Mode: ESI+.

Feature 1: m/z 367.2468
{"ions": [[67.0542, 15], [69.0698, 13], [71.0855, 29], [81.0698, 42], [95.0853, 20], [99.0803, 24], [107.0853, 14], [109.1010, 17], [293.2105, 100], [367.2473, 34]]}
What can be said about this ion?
The ion is C21H35O5+. Retention time: 5.8 min.
Peak formulas, by exact mass: 67.0542 = C5H7+ | 69.0698 = C5H9+ | 71.0855 = C5H11+ | 81.0698 = C6H9+ | 95.0853 = C7H11+ | 99.0803 = C6H11O+ | 107.0853 = C8H11+ | 109.1010 = C8H13+ | 293.2105 = C18H29O3+ loss of C3H6O2 | 367.2473 = C21H35O5+ (precursor)

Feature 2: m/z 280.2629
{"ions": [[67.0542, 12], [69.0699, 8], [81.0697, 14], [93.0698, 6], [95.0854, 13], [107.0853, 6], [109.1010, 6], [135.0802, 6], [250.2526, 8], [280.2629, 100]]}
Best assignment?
The ion is C18H34NO+. Retention time: 5.9 min.
Peak formulas, by exact mass: 67.0542 = C5H7+ | 69.0699 = C5H9+ | 81.0697 = C6H9+ | 93.0698 = C7H9+ | 95.0854 = C7H11+ | 107.0853 = C8H11+ | 109.1010 = C8H13+ | 135.0802 = C9H11O+ | 250.2526 = C17H32N+ loss of CH2O | 280.2629 = C18H34NO+ (precursor)

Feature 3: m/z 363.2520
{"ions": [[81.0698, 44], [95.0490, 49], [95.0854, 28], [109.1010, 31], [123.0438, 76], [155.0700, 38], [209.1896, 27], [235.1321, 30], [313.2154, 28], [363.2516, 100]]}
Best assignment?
The ion is C22H35O4+. Likely class: Prenol lipids. Retention time: 5.9 min.
Peak formulas, by exact mass: 81.0698 = C6H9+ | 95.0490 = C6H7O+ | 95.0854 = C7H11+ | 109.1010 = C8H13+ | 123.0438 = C7H7O2+ | 155.0700 = C8H11O3+ | 209.1896 = C14H25O+ | 235.1321 = C14H19O3+ | 313.2154 = C21H29O2+ loss of CH6O2 | 363.2516 = C22H35O4+ (precursor)

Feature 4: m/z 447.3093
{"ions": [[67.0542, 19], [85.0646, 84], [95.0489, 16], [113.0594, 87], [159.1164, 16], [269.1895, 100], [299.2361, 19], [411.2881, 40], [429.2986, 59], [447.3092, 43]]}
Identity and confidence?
The ion is C27H43O5+. Likely class: Steroids and steroid derivatives. Retention time: 5.9 min.
Peak formulas, by exact mass: 67.0542 = C5H7+ | 85.0646 = C5H9O+ | 95.0489 = C6H7O+ | 113.0594 = C6H9O2+ | 159.1164 = C12H15+ | 269.1895 = C19H25O+ | 299.2361 = C21H31O+ | 411.2881 = C27H39O3+ loss of 2 H2O | 429.2986 = C27H41O4+ loss of H2O | 447.3092 = C27H43O5+ (precursor)

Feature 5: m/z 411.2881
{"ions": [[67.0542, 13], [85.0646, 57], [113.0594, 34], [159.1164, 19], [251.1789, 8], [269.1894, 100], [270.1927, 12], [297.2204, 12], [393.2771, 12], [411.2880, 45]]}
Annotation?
The ion is C27H39O3+. Likely class: Steroids and steroid derivatives. May be an in-source fragment of scan 4. Retention time: 5.9 min.
Peak formulas, by exact mass: 67.0542 = C5H7+ | 85.0646 = C5H9O+ | 113.0594 = C6H9O2+ | 159.1164 = C12H15+ | 251.1789 = C19H23+ | 269.1894 = C19H25O+ | 297.2204 = C21H29O+ | 393.2771 = C27H37O2+ loss of H2O | 411.2880 = C27H39O3+ (precursor)

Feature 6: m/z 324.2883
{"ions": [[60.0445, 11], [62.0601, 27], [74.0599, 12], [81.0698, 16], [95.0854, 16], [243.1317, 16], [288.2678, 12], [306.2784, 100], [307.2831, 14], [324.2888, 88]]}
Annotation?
The ion is C20H38NO2+. Retention time: 5.9 min.
Peak formulas, by exact mass: 60.0445 = C2H6NO+ | 62.0601 = C2H8NO+ | 74.0599 = C3H8NO+ | 81.0698 = C6H9+ | 95.0854 = C7H11+ | 288.2678 = C20H34N+ loss of 2 H2O | 306.2784 = C20H36NO+ loss of H2O | 324.2888 = C20H38NO2+ (precursor)

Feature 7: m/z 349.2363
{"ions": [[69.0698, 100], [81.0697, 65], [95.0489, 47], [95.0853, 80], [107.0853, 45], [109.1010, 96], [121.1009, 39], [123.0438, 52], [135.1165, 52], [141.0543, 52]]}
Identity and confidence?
Likely formula C21H32O4 ([M+H]+, ion C21H33O4+). Likely class: Prenol lipids. Retention time: 6.0 min.
Peak formulas, by exact mass: 69.0698 = C5H9+ | 81.0697 = C6H9+ | 95.0489 = C6H7O+ | 95.0853 = C7H11+ | 107.0853 = C8H11+ | 109.1010 = C8H13+ | 123.0438 = C7H7O2+ | 135.1165 = C10H15+ | 141.0543 = C7H9O3+

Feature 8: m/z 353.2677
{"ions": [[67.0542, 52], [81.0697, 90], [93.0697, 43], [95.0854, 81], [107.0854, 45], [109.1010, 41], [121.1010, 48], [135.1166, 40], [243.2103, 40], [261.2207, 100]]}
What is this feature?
Lipid MG 18:3 (C21H36O4, [M+H]+); chains and positions are not fixed. Retention time: 6.0 min.
Peak formulas, by exact mass: 67.0542 = C5H7+ | 81.0697 = C6H9+ | 93.0697 = C7H9+ | 95.0854 = C7H11+ | 107.0854 = C8H11+ | 109.1010 = C8H13+ | 135.1166 = C10H15+ | 243.2103 = C18H27+ | 261.2207 = C18H29O+ loss of C3H8O3

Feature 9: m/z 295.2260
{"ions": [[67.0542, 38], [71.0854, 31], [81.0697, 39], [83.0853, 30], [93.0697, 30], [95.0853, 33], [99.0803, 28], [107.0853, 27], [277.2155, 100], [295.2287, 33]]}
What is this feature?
The ion is C18H31O3+. Retention time: 6.0 min.
Peak formulas, by exact mass: 67.0542 = C5H7+ | 71.0854 = C5H11+ | 81.0697 = C6H9+ | 83.0853 = C6H11+ | 93.0697 = C7H9+ | 95.0853 = C7H11+ | 99.0803 = C6H11O+ | 107.0853 = C8H11+ | 277.2155 = C18H29O2+ loss of H2O | 295.2287 = C18H31O3+ (precursor)

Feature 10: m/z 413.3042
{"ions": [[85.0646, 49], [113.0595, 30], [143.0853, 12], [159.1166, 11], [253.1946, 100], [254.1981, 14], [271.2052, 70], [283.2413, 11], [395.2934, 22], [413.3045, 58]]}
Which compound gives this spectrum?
The ion is C27H41O3+. Likely class: Steroids and steroid derivatives. Retention time: 6.1 min.
Peak formulas, by exact mass: 85.0646 = C5H9O+ | 113.0595 = C6H9O2+ | 143.0853 = C11H11+ | 159.1166 = C12H15+ | 253.1946 = C19H25+ | 271.2052 = C19H27O+ | 283.2413 = C21H31+ | 395.2934 = C27H39O2+ loss of H2O | 413.3045 = C27H41O3+ (precursor)

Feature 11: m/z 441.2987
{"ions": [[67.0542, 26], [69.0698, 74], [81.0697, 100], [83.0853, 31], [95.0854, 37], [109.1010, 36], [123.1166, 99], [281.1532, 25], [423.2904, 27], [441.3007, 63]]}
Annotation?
The ion is C28H41O4+. Retention time: 6.1 min.
Peak formulas, by exact mass: 67.0542 = C5H7+ | 69.0698 = C5H9+ | 81.0697 = C6H9+ | 83.0853 = C6H11+ | 95.0854 = C7H11+ | 109.1010 = C8H13+ | 123.1166 = C9H15+ | 281.1532 = C19H21O2+ | 441.3007 = C28H41O4+ (precursor)

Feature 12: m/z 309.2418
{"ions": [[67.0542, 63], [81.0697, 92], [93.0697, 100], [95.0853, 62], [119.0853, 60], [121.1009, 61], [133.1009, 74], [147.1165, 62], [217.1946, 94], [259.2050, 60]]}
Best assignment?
The ion is C19H33O3+. Retention time: 6.1 min.
Peak formulas, by exact mass: 67.0542 = C5H7+ | 81.0697 = C6H9+ | 93.0697 = C7H9+ | 95.0853 = C7H11+ | 119.0853 = C9H11+ | 133.1009 = C10H13+ | 147.1165 = C11H15+ | 217.1946 = C16H25+ loss of C3H8O3 | 259.2050 = C18H27O+ loss of CH6O2

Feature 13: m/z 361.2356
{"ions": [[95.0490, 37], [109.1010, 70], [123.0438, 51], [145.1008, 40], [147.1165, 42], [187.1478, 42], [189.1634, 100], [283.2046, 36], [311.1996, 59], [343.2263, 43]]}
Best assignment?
The ion is C22H33O4+. Likely class: Prenol lipids. Retention time: 6.1 min.
Peak formulas, by exact mass: 95.0490 = C6H7O+ | 109.1010 = C8H13+ | 123.0438 = C7H7O2+ | 145.1008 = C11H13+ | 147.1165 = C11H15+ | 187.1478 = C14H19+ | 189.1634 = C14H21+ | 283.2046 = C20H27O+ loss of C2H6O3 | 311.1996 = C21H27O2+ loss of CH6O2 | 343.2263 = C22H31O3+ loss of H2O

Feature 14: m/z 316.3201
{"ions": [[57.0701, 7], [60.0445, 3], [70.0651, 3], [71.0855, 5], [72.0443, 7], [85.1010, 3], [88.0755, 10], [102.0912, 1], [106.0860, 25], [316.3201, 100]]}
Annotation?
The ion is C19H42NO2+. Retention time: 6.1 min.
Peak formulas, by exact mass: 57.0701 = C4H9+ | 71.0855 = C5H11+ | 85.1010 = C6H13+ | 316.3201 = C19H42NO2+ (precursor)

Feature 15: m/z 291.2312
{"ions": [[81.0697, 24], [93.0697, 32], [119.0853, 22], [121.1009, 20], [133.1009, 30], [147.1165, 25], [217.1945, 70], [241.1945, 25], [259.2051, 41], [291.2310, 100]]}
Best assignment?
The ion is C19H31O2+. Retention time: 6.1 min.
Peak formulas, by exact mass: 81.0697 = C6H9+ | 93.0697 = C7H9+ | 119.0853 = C9H11+ | 133.1009 = C10H13+ | 147.1165 = C11H15+ | 217.1945 = C16H25+ loss of C3H6O2 | 241.1945 = C18H25+ loss of CH6O2 | 259.2051 = C18H27O+ loss of CH4O | 291.2310 = C19H31O2+ (precursor)

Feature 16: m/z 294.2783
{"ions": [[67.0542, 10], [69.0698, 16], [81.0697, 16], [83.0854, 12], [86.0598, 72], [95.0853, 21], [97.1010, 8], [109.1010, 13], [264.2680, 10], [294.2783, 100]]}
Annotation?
The ion is C19H36NO+. Retention time: 6.1 min.
Peak formulas, by exact mass: 67.0542 = C5H7+ | 69.0698 = C5H9+ | 81.0697 = C6H9+ | 83.0854 = C6H11+ | 86.0598 = C4H8NO+ | 95.0853 = C7H11+ | 97.1010 = C7H13+ | 109.1010 = C8H13+ | 264.2680 = C18H34N+ loss of CH2O | 294.2783 = C19H36NO+ (precursor)

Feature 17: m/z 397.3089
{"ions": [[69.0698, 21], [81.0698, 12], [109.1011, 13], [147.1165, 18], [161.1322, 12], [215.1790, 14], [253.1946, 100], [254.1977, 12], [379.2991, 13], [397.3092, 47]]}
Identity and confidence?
The ion is C27H41O2+. Retention time: 6.1 min.
Peak formulas, by exact mass: 69.0698 = C5H9+ | 81.0698 = C6H9+ | 109.1011 = C8H13+ | 147.1165 = C11H15+ | 161.1322 = C12H17+ | 215.1790 = C16H23+ | 253.1946 = C19H25+ | 379.2991 = C27H39O+ loss of H2O | 397.3092 = C27H41O2+ (precursor)

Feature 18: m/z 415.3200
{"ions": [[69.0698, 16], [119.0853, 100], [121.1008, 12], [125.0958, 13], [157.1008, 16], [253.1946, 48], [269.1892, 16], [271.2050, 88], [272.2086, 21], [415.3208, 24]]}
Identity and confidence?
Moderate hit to diosgenin, CC1CCC2(OC1)OC1CC3C4CC=C5CC(O)CCC5(C)C4CCC3(C)C1C2C; C27H42O3 as [M+H]+. The formula is firmer than the structure. Belongs to Lipids and lipid-like molecules / Prenol lipids. Retention time: 6.1 min.
Peak formulas, by exact mass: 119.0853 = C9H11+ | 157.1008 = C12H13+ | 253.1946 = C19H25+ | 271.2050 = C19H27O+ | 415.3208 = C27H43O3+ (precursor)

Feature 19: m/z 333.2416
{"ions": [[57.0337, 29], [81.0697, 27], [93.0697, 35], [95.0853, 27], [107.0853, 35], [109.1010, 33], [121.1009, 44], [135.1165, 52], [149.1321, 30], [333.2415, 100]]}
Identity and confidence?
The ion is C21H33O3+. Retention time: 6.1 min.
Peak formulas, by exact mass: 57.0337 = C3H5O+ | 81.0697 = C6H9+ | 93.0697 = C7H9+ | 95.0853 = C7H11+ | 107.0853 = C8H11+ | 109.1010 = C8H13+ | 135.1165 = C10H15+ | 149.1321 = C11H17+ | 333.2415 = C21H33O3+ (precursor)

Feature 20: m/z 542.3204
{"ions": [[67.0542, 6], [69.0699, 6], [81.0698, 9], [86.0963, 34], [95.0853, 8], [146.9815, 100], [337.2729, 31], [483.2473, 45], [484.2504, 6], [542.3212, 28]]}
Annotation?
Likely formula C26H50NO7P ([M+Na]+, ion C26H50NNaO7P+). Likely class: Glycerophospholipids. Retention time: 6.2 min.
Peak formulas, by exact mass: 67.0542 = C5H7+ | 69.0699 = C5H9+ | 81.0698 = C6H9+ | 86.0963 = C5H12N+ | 95.0853 = C7H11+ | 146.9815 = C2H5NaO4P+ | 337.2729 = C21H37O3+ | 483.2473 = C23H41NaO7P+ loss of C3H9N | 542.3212 = C26H50NNaO7P+ (precursor)

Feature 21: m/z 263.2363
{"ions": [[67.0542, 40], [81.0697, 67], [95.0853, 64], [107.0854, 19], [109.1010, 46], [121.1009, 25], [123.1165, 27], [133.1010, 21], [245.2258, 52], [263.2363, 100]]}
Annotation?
The ion is C18H31O+. Likely class: Fatty Acyls. Retention time: 6.2 min.
Peak formulas, by exact mass: 67.0542 = C5H7+ | 81.0697 = C6H9+ | 95.0853 = C7H11+ | 107.0854 = C8H11+ | 109.1010 = C8H13+ | 123.1165 = C9H15+ | 133.1010 = C10H13+ | 245.2258 = C18H29+ loss of H2O | 263.2363 = C18H31O+ (precursor)

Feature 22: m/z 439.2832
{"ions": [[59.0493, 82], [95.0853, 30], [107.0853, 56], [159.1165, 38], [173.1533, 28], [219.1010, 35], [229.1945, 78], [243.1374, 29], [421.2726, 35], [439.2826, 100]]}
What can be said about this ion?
The ion is C28H39O4+. Retention time: 6.3 min.
Peak formulas, by exact mass: 59.0493 = C3H7O+ | 95.0853 = C7H11+ | 107.0853 = C8H11+ | 159.1165 = C12H15+ | 173.1533 = C10H21O2+ | 219.1010 = C13H15O3+ | 229.1945 = C17H25+ | 243.1374 = C16H19O2+ | 421.2726 = C28H37O3+ loss of H2O | 439.2826 = C28H39O4+ (precursor)

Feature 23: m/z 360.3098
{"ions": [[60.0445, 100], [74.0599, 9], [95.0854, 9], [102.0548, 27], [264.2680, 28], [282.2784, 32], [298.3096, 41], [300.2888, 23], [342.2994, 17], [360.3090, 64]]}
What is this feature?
Level 3: C20H41NO4 | [M+H]+ | Cer 20:0;O3 or isomer. Only the total of carbons and double bonds is known. (ceramide). Retention time: 6.3 min.
Peak formulas, by exact mass: 60.0445 = C2H6NO+ | 74.0599 = C3H8NO+ | 95.0854 = C7H11+ | 102.0548 = C4H8NO2+ | 264.2680 = C18H34N+ loss of C2H8O4 | 282.2784 = C18H36NO+ loss of C2H6O3 | 300.2888 = C18H38NO2+ loss of C2H4O2 | 342.2994 = C20H40NO3+ loss of H2O | 360.3090 = C20H42NO4+ (precursor)

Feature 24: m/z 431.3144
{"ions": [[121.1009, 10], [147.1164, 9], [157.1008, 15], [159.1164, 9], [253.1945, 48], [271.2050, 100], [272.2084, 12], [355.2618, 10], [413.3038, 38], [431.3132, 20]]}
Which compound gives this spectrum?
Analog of diosgenin (CC1CCC2(OC1)OC1CC3C4CC=C5CC(O)CCC5(C)C4CCC3(C)C1C2C); mass difference +15.9949, +O. Ion C27H43O4+, neutral C27H42O4. Reads as an extra oxygen (hydroxylated or oxidized form). The link is tentative. Retention time: 6.3 min.
Peak formulas, by exact mass: 147.1164 = C11H15+ | 157.1008 = C12H13+ | 159.1164 = C12H15+ | 253.1945 = C19H25+ | 271.2050 = C19H27O+ | 431.3132 = C27H43O4+ (precursor)

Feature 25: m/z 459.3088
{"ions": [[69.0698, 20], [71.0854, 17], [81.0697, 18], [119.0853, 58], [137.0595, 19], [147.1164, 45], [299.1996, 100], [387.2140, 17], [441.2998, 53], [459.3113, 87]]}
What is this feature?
The ion is C28H43O5+. Retention time: 6.3 min.
Peak formulas, by exact mass: 69.0698 = C5H9+ | 71.0854 = C5H11+ | 81.0697 = C6H9+ | 119.0853 = C9H11+ | 137.0595 = C8H9O2+ | 147.1164 = C11H15+ | 299.1996 = C20H27O2+ | 441.2998 = C28H41O4+ loss of H2O | 459.3113 = C28H43O5+ (precursor)

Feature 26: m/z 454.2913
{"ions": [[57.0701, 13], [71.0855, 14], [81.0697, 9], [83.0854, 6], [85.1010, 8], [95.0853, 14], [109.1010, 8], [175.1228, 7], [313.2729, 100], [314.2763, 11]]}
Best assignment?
Lipid: LPE 16:0 (C21H44NO7P, [M+H]+). Retention time: 6.3 min.
Peak formulas, by exact mass: 57.0701 = C4H9+ | 71.0855 = C5H11+ | 81.0697 = C6H9+ | 83.0854 = C6H11+ | 85.1010 = C6H13+ | 95.0853 = C7H11+ | 109.1010 = C8H13+ | 313.2729 = C19H37O3+

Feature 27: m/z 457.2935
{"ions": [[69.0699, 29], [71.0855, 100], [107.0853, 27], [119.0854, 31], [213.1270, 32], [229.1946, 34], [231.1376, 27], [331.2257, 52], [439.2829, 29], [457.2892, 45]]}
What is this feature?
Precursor ion composition C28H41O5+; no structure assigned. Retention time: 6.3 min.
Peak formulas, by exact mass: 69.0699 = C5H9+ | 71.0855 = C5H11+ | 107.0853 = C8H11+ | 119.0854 = C9H11+ | 213.1270 = C15H17O+ | 229.1946 = C17H25+ | 231.1376 = C15H19O2+ | 331.2257 = C21H31O3+ | 439.2829 = C28H39O4+ loss of H2O | 457.2892 = C28H41O5+ (precursor)

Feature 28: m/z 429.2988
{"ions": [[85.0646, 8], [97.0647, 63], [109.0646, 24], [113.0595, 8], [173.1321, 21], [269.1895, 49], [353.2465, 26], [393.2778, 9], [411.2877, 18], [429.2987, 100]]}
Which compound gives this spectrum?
The ion is C27H41O4+. Likely class: Steroids and steroid derivatives. Retention time: 6.3 min.
Peak formulas, by exact mass: 85.0646 = C5H9O+ | 97.0647 = C6H9O+ | 109.0646 = C7H9O+ | 113.0595 = C6H9O2+ | 173.1321 = C13H17+ | 269.1895 = C19H25O+ | 353.2465 = C24H33O2+ loss of C3H8O2 | 393.2778 = C27H37O2+ loss of 2 H2O | 411.2877 = C27H39O3+ loss of H2O | 429.2987 = C27H41O4+ (precursor)

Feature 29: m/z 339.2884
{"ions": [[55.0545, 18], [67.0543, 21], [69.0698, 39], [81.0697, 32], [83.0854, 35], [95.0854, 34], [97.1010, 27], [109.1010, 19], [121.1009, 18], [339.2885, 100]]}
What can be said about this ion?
The ion is C21H39O3+. Likely class: Glycerolipids. Retention time: 6.4 min.
Peak formulas, by exact mass: 55.0545 = C4H7+ | 67.0543 = C5H7+ | 69.0698 = C5H9+ | 81.0697 = C6H9+ | 83.0854 = C6H11+ | 95.0854 = C7H11+ | 97.1010 = C7H13+ | 109.1010 = C8H13+ | 339.2885 = C21H39O3+ (precursor)

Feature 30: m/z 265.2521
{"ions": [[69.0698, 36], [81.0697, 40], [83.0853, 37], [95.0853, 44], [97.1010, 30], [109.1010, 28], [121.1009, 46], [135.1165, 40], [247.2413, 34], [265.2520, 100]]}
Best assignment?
The ion is C18H33O+. Likely class: Fatty Acyls. Retention time: 6.4 min.
Peak formulas, by exact mass: 69.0698 = C5H9+ | 81.0697 = C6H9+ | 83.0853 = C6H11+ | 95.0853 = C7H11+ | 97.1010 = C7H13+ | 109.1010 = C8H13+ | 135.1165 = C10H15+ | 247.2413 = C18H31+ loss of H2O | 265.2520 = C18H33O+ (precursor)

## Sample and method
Species: Alternaria
Mass spectrometer: Q Exactive
Study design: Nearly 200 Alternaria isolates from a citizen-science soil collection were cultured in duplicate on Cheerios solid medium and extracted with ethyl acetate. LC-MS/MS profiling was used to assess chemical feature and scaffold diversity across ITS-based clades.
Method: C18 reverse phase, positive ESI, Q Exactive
Material: fungal culture extract
Extract: ethyl acetate
Time: 3 weeks
Study: Chemical and Genetic Fungal Diversity
